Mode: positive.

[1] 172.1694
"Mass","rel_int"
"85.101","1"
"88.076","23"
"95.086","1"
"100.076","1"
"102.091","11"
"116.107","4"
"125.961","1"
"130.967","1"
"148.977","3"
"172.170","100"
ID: C10H22NO+; most likely C10H21NO as [M+H]+. No structure assigned. RT = 9.1 min.
Structure candidates for C10H21NO [M+H]+, most likely first: Decanamide, CCCCCCCCCC(N)=O 12%; N,N-Dimethyloctanamide, CCCCCCCC(=O)N(C)C 7%; something else 81%
Fragment ions: m/z 172.170 C10H22NO+ precursor; m/z 116.107 C6H14NO+; m/z 102.091 C5H12NO+; m/z 100.076 C5H10NO+; m/z 95.086 C7H11+; m/z 88.076 C4H10NO+; m/z 85.101 C6H13+

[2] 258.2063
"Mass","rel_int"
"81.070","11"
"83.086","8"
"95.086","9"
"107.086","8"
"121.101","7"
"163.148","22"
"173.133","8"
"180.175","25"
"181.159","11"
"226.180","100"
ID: Ion formula C14H28NO3+; adduct and structure open. RT = 9.2 min.
Fragment ions: m/z 226.180 C13H24NO2+; m/z 181.159 C12H21O+; m/z 180.175 C12H22N+; m/z 173.133 C13H17+; m/z 163.148 C12H19+; m/z 121.101 C9H13+; m/z 107.086 C8H11+; m/z 95.086 C7H11+; m/z 83.086 C6H11+; m/z 81.070 C6H9+

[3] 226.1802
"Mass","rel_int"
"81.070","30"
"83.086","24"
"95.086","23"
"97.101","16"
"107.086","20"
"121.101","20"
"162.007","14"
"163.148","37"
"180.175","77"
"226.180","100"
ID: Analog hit: Brassylic acid | O=C(O)CCCCCCCCCCCC(=O)O | [M+H-H2O]+ | delta -0.9840 | +HN -O. 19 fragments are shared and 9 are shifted. Ion formula C13H24NO2+. The link is tentative. May be an in-source fragment of scan 2. RT = 9.2 min.
Fragment ions: m/z 226.180 C13H24NO2+ precursor; m/z 180.175 C12H22N+; m/z 163.148 C12H19+; m/z 121.101 C9H13+; m/z 107.086 C8H11+; m/z 97.101 C7H13+; m/z 95.086 C7H11+; m/z 83.086 C6H11+; m/z 81.070 C6H9+

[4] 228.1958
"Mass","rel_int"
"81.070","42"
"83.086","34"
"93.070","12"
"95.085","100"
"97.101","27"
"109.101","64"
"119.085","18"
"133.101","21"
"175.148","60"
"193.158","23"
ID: Ion formula C13H26NO2+; adduct and structure open. RT = 9.4 min.
Fragment ions: m/z 193.158 C13H21O+; m/z 175.148 C13H19+; m/z 133.101 C10H13+; m/z 119.085 C9H11+; m/z 109.101 C8H13+; m/z 97.101 C7H13+; m/z 95.085 C7H11+; m/z 93.070 C7H9+; m/z 83.086 C6H11+; m/z 81.070 C6H9+

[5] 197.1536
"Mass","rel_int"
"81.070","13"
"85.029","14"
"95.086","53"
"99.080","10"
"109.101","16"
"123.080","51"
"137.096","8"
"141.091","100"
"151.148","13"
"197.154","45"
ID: Ion formula C12H21O2+; adduct and structure open. RT = 9.5 min.
Fragment ions: m/z 197.154 C12H21O2+ precursor; m/z 151.148 C11H19+; m/z 141.091 C8H13O2+; m/z 137.096 C9H13O+; m/z 123.080 C8H11O+; m/z 109.101 C8H13+; m/z 99.080 C6H11O+; m/z 95.086 C7H11+; m/z 85.029 C4H5O2+; m/z 81.070 C6H9+

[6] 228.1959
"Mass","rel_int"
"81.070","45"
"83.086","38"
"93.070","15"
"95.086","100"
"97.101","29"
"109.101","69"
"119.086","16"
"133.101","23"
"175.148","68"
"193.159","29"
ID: Ion formula C13H26NO2+; adduct and structure open. RT = 9.6 min.
Fragment ions: m/z 193.159 C13H21O+; m/z 175.148 C13H19+; m/z 133.101 C10H13+; m/z 119.086 C9H11+; m/z 109.101 C8H13+; m/z 97.101 C7H13+; m/z 95.086 C7H11+; m/z 93.070 C7H9+; m/z 83.086 C6H11+; m/z 81.070 C6H9+

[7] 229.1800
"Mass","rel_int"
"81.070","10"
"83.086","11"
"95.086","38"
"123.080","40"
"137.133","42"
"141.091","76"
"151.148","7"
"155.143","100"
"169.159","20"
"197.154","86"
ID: C13H25O3+; most likely C13H24O3 as [M+H]+. No structure assigned. RT = 9.6 min.
Fragment ions: m/z 197.154 C12H21O2+; m/z 169.159 C11H21O+; m/z 155.143 C10H19O+; m/z 151.148 C11H19+; m/z 141.091 C8H13O2+; m/z 137.133 C10H17+; m/z 123.080 C8H11O+; m/z 95.086 C7H11+; m/z 83.086 C6H11+; m/z 81.070 C6H9+

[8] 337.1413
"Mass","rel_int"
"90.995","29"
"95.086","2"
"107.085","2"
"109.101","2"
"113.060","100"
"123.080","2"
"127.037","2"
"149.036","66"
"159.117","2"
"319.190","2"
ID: Ion formula C19H22NaO4+; adduct and structure open. Another ion of the same compound would help confirm this. RT = 9.6 min.
Fragment ions: m/z 113.060 C6H9O2+

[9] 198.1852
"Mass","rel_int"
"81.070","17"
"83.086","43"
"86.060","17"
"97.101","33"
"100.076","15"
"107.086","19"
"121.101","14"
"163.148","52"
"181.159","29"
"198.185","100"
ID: Ion formula C12H24NO+; adduct and structure open. RT = 9.7 min.
Fragment ions: m/z 198.185 C12H24NO+ precursor; m/z 181.159 C12H21O+; m/z 163.148 C12H19+; m/z 121.101 C9H13+; m/z 107.086 C8H11+; m/z 100.076 C5H10NO+; m/z 97.101 C7H13+; m/z 86.060 C4H8NO+; m/z 83.086 C6H11+; m/z 81.070 C6H9+

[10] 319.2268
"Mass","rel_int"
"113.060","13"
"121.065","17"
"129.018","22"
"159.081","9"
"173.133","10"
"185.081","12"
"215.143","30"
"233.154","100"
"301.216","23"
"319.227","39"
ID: Ion formula C20H31O3+; adduct and structure open. RT = 9.8 min.
Fragment ions: m/z 319.227 C20H31O3+ precursor; m/z 301.216 C20H29O2+; m/z 233.154 C15H21O2+; m/z 215.143 C15H19O+; m/z 173.133 C13H17+; m/z 159.081 C11H11O+; m/z 121.065 C8H9O+; m/z 113.060 C6H9O2+

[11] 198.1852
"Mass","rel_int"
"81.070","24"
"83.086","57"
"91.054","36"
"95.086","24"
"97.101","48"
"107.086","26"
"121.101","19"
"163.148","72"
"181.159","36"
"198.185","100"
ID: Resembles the [M+H-H2O]+ spectrum of 3-hydroxylauric acid (CCCCCCCCCC(O)CC(=O)O, m/z 199.1693); the precursor differs by +HN -O. (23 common, 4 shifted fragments) Ion formula C12H24NO+. Likely change: O replaced by NH (such as acid to amide). The link is tentative. RT = 9.8 min.
Fragment ions: m/z 198.185 C12H24NO+ precursor; m/z 181.159 C12H21O+; m/z 163.148 C12H19+; m/z 121.101 C9H13+; m/z 107.086 C8H11+; m/z 97.101 C7H13+; m/z 95.086 C7H11+; m/z 83.086 C6H11+; m/z 81.070 C6H9+

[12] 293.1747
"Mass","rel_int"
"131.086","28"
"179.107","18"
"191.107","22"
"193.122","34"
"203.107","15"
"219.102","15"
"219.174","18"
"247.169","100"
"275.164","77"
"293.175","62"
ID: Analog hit: a known compound | CC(C(=O)O)=C1CCC2(C)CCC(=O)C(C)C2C1=O | [M+H]+ | delta +28.0313 | +C2H4. (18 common, 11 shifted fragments) That gives C17H24O4 ([M+H]+). Treat the relationship as a lead only. RT = 9.9 min.
Fragment ions: m/z 293.175 C17H25O4+ precursor; m/z 275.164 C17H23O3+; m/z 247.169 C16H23O2+; m/z 219.174 C15H23O+; m/z 191.107 C12H15O2+; m/z 179.107 C11H15O2+; m/z 131.086 C10H11+

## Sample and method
Source given for the study: environmental samples
MS platform: Q Exactive
Method: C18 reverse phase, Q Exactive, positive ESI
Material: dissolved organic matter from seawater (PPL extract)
Extract: solid phase extraction (PPL), methanol
Dataset: Lab ETNP 2017 and 2018
